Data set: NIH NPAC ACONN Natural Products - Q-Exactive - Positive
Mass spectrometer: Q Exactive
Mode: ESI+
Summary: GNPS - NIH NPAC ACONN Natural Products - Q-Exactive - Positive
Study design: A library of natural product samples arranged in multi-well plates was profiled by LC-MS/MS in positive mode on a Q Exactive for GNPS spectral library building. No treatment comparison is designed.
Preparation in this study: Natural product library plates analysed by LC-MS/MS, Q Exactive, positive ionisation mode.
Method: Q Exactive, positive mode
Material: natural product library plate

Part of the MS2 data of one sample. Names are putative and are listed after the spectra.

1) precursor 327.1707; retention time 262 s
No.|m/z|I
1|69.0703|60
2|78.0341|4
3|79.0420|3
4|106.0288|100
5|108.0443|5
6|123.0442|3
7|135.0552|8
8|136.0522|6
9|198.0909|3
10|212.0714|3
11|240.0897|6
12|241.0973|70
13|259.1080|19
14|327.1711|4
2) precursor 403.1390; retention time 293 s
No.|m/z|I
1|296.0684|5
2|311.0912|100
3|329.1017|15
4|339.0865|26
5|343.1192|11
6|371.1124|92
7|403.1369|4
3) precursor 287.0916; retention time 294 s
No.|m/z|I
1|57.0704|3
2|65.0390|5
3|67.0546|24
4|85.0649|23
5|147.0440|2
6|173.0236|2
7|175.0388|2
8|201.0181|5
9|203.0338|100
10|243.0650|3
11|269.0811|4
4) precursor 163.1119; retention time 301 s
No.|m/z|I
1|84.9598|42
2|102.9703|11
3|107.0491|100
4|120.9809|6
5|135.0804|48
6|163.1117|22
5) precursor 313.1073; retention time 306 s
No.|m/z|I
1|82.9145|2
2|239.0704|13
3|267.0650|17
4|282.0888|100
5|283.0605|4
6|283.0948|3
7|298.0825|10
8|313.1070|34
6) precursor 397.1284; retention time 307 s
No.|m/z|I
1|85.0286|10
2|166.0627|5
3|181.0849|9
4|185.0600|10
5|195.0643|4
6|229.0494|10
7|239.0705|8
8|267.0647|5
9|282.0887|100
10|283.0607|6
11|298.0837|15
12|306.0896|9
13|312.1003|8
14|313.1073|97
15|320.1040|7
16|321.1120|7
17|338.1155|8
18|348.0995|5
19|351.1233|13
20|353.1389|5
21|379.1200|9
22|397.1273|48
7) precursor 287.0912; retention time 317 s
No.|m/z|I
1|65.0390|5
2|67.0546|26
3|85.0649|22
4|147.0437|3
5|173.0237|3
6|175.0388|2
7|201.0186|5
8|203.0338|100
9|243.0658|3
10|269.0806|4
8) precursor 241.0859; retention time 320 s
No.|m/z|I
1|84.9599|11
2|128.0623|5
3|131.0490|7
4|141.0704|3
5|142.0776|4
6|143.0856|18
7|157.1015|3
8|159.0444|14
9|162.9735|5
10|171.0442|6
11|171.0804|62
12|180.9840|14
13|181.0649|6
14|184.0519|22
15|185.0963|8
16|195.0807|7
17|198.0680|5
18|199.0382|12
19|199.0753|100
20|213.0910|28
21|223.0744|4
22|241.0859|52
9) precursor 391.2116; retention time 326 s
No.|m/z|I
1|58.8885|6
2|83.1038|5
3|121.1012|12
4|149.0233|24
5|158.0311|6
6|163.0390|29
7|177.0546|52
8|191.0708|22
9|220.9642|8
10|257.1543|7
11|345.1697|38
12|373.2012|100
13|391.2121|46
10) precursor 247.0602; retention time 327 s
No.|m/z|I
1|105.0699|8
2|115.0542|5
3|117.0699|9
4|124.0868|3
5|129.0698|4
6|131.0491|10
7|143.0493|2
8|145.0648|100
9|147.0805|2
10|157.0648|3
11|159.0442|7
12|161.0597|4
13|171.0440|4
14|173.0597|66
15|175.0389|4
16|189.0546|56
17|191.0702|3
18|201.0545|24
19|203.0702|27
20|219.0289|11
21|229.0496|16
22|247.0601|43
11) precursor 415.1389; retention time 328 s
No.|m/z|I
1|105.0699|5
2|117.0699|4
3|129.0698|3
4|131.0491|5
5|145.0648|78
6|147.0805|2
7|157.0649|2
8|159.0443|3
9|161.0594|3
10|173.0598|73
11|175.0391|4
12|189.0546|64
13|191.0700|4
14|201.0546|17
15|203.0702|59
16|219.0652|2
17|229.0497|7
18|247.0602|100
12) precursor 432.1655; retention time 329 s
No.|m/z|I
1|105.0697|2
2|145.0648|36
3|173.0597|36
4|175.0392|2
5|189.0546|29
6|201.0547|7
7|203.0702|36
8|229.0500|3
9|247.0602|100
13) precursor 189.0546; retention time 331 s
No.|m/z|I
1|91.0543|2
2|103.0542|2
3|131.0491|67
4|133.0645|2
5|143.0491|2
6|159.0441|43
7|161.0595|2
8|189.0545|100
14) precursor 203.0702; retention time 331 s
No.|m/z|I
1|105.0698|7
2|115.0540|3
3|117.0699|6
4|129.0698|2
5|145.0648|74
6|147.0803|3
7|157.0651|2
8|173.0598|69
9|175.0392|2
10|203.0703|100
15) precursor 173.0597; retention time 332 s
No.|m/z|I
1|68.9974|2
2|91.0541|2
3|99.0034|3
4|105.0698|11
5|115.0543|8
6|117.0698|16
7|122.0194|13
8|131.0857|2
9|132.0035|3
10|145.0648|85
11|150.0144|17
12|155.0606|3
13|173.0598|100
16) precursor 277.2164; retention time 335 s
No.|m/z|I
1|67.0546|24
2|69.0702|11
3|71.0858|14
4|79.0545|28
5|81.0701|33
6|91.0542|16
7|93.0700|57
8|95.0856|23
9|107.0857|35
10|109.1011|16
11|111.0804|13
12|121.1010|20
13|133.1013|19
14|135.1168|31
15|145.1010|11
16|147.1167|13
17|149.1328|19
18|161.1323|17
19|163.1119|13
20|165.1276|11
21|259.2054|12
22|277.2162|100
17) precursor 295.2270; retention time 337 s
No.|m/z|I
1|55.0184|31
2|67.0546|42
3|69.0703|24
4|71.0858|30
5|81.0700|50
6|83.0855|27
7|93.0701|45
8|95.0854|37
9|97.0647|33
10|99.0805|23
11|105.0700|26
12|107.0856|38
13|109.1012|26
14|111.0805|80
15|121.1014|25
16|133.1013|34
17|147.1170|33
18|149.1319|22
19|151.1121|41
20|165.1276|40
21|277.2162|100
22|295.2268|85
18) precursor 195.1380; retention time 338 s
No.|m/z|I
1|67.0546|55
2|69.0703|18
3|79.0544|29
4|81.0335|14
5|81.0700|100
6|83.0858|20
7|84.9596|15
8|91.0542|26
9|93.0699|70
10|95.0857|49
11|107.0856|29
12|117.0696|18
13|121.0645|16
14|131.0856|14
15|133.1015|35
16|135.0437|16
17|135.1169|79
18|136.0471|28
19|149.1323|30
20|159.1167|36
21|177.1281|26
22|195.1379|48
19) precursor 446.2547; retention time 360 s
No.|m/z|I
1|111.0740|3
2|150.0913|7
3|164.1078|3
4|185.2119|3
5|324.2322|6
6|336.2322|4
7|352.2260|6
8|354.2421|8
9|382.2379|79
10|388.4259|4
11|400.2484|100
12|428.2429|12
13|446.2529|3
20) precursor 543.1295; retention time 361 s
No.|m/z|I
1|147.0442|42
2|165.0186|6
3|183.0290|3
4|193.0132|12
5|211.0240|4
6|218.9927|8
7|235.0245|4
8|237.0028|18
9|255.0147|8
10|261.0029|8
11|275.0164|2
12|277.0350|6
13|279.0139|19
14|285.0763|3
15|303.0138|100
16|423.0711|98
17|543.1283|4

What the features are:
1 (327.1707): Likely formula C19H22N2O3 ([M+H]+, ion C19H23N2O3+). Confidence 0.77.
2 (403.1390): Likely formula C21H22O8 ([M+H]+, ion C21H23O8+). Confidence 0.96.
3 (287.0916): Likely formula C16H14O5 ([M+H]+, ion C16H15O5+). Class: Coumarins and derivatives. Confidence 0.96.
Structure candidates, most likely first: Heraclenin, CC1(C)OC1COc1c2occc2cc2ccc(=O)oc12 as [M+H]+, p=0.27; HY-N3480, C=C(C)C(O)COc1c2occc2cc2ccc(=O)oc12 as [M+H]+, p=0.07; Heraclenol, CC(C)(O)C(O)COc1c2occc2cc2ccc(=O)oc12 as [M+H-H2O]+, p=0.05; not listed, p=0.61
4 (163.1119): Composition C11H15O+; not identified further. Confidence 0.99.
5 (313.1073): Composition C18H17O5+; not identified further. Confidence 0.99.
6 (397.1284): Putatively Podophyllotoxin (C22H22O8, [M+H-H2O]+): C12C(=O)OCC1C(O)c1cc3c(cc1C2c1cc(OC)c(OC)c(OC)c1)OCO3
7 (287.0912): Likely formula C16H14O5 ([M+H]+, ion C16H15O5+).
Structure candidates, most likely first: Heraclenin, CC1(C)OC1COc1c2occc2cc2ccc(=O)oc12 as [M+H]+, p=0.27; HY-N3480, C=C(C)C(O)COc1c2occc2cc2ccc(=O)oc12 as [M+H]+, p=0.07; Heraclenol, CC(C)(O)C(O)COc1c2occc2cc2ccc(=O)oc12 as [M+H-H2O]+, p=0.05; not listed, p=0.61
8 (241.0859): Composition C15H13O3+; not identified further. Confidence 0.99.
9 (391.2116): Composition C22H31O6+; not identified further. Confidence 1.00.
10 (247.0602): Composition C13H11O5+; not identified further. Confidence 0.99. Co-elutes with 11, which gives this ion as a fragment: possibly formed in the source.
11 (415.1389): [M+H]+, C22H22O8, COc1c(OC)cc(C2c3cc4c(c(O)c3CC3COC(=O)C32)OCO4)cc1OC, Beta-Peltatin [level 2]. Compound class: Lignans, neolignans and related compounds > Lignan lactones.
12 (432.1655): Likely formula C22H22O8 ([M+NH4]+, ion C22H26NO8+). Class: Lignan lactones. Confidence 1.00.
Structure candidates for C22H22O8 [M+NH4]+, most likely first: Beta-Peltatin, COc1cc(C2c3cc4c(c(O)c3CC3COC(=O)C32)OCO4)cc(OC)c1OC, p=0.10; COc1cc(C2c3cc4c(cc3C3(CO)COC(=O)C23)OCO4)cc(OC)c1OC, p=0.05; COc1cc(C2c3c(cc4c(c3O)OCO4)CC3COC(=O)C32)cc(OC)c1OC (in silico), p=0.05; COc1cc(C2c3cc4c(cc3C3OC(=O)C2C3CO)OCO4)cc(OC)c1OC, p=0.03; not listed, p=0.77
13 (189.0546): Composition C11H9O3+; not identified further. Co-elutes with 11, which gives this ion as a fragment: possibly formed in the source.
14 (203.0702): Composition C12H11O3+; not identified further. Confidence 0.97. May be an in-source fragment of 11.
15 (173.0597): Composition C11H9O2+; not identified further. Confidence 1.00.
16 (277.2164): Composition C18H29O2+; not identified further. Confidence 1.00. May be an in-source fragment of 17.
17 (295.2270): Composition C18H31O3+; not identified further. Confidence 1.00.
18 (195.1380): Composition C12H19O2+; not identified further. Confidence 1.00.
19 (446.2547): Formula C25H35NO6 ([M+H]+), rings plus double bonds: 9. No structure assigned.
20 (543.1295): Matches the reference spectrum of Rhusflavone. Formula C30H22O10, ion [M+H]+, structure O=C1CC(c2ccc(O)cc2)Oc2cc(O)c(-c3c(O)cc(O)c4c3OC(c3ccc(O)cc3)CC4=O)c(O)c21. Belongs to Phenylpropanoids and polyketides > Flavonoids.
